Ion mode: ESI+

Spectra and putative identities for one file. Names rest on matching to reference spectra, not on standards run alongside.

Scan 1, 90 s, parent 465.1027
111.0072;10 [C5H3O3+] | 137.0237;17 [C7H5O3+] | 153.0185;56 [C7H5O4+] | 165.0181;46 [C8H5O4+] | 179.0342;14 [C9H7O4+] | 217.0500;36 [C12H9O4+] | 217.0578;11 | 245.0444;28 [C13H9O5+] | 273.0394;43 [C14H9O6+] | 290.0421;22 [C14H10O7+•] | 301.0340;13 [C15H9O7+] | 319.0450;100 [C15H11O8+] | 319.0535;21 | 319.0589;13 [C19H11O5+]
Result: Composition C21H21O12+; not identified further. Class: Flavonoids. (p = 1.00)

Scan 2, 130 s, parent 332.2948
107.0855;46 [C8H11+] | 109.1011;85 [C8H13+] | 121.1011;40 [C9H13+] | 135.1168;60 [C10H15+] | 145.1011;42 [C11H13+] | 147.1168;93 [C11H15+] | 149.1326;51 [C11H17+] | 159.1167;92 [C12H15+] | 161.1324;100 [C12H17+] | 173.1325;67 [C13H17+] | 175.1482;49 [C13H19+] | 187.1482;82 [C14H19+] | 201.1637;39 [C15H21+] | 283.2419;57 [C21H31+]
Result: Composition C22H38NO+; not identified further. Class: Steroids and steroid derivatives. (p = 0.95)

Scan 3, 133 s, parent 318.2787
105.0696;53 [C8H9+] | 107.0854;94 [C8H11+] | 109.1009;93 [C8H13+] | 119.0853;49 [C9H11+] | 121.1010;81 [C9H13+] | 133.1009;56 [C10H13+] | 135.1166;100 [C10H15+] | 147.1167;74 [C11H15+] | 149.1323;76 [C11H17+] | 161.1323;65 [C12H17+] | 163.1479;55 [C12H19+] | 173.1322;58 [C13H17+] | 201.1637;52 [C15H21+] | 283.2419;97 [C21H31+]
Result: Composition C21H36NO+; not identified further. Class: Steroids and steroid derivatives. (p = 1.00)

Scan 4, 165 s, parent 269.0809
152.0619;18 [C12H8+•] | 180.0568;17 [C13H8O+•] | 181.0643;9 [C13H9O+] | 197.0600;19 [C13H9O2+] | 198.0312;13 | 198.0674;14 [C13H10O2+•] | 208.0514;17 [C14H8O2+•] | 212.0469;10 | 225.0544;12 [C14H9O3+] | 226.0621;41 [C14H10O3+•] | 236.0468;24 [C15H8O3+•] | 253.0489;19 [C15H9O4+] | 254.0573;100 [C15H10O4+•] | 254.0672;20
Result: Tentative: Rubiadin 1-methyl ether (C16H12O4, [M+H]+), COc1c(C)c(O)cc2c1C(=O)c1ccccc1C2=O, or a close isomer. Class: Anthracenes.

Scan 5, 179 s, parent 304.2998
109.1010;20 [C8H13+] | 123.1167;27 [C9H15+] | 135.1168;13 [C10H15+] | 137.1326;11 [C10H17+] | 149.1324;26 [C11H17+] | 151.1481;8 [C11H19+] | 163.1481;26 [C12H19+] | 163.1566;8 | 177.1638;34 [C13H21+] | 191.1793;16 [C14H23+] | 203.1794;12 [C15H23+] | 287.2734;66 [C21H35+] | 287.2838;8 | 304.3002;100 [C21H38N+ (precursor)]
Result: Composition C21H38N+; not identified further. (p = 1.00)

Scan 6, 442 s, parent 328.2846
100.0755;5 [C5H10NO+] | 107.0857;5 [C8H11+] | 109.1010;7 [C8H13+] | 128.1071;8 [C7H14NO+] | 226.2164;4 [C14H28NO+] | 240.2319;5 [C15H30NO+] | 266.2483;62 [C17H32NO+] | 266.2592;11 | 280.2634;16 [C18H34NO+] | 292.2636;45 [C19H34NO+] | 292.2752;9 | 310.2741;77 [C19H36NO2+] | 310.2855;13 | 328.2849;100 [C19H38NO3+ (precursor)]
Result: C19H38NO3+; most likely C19H37NO3 as [M+H]+. No structure assigned. (p = 0.89)
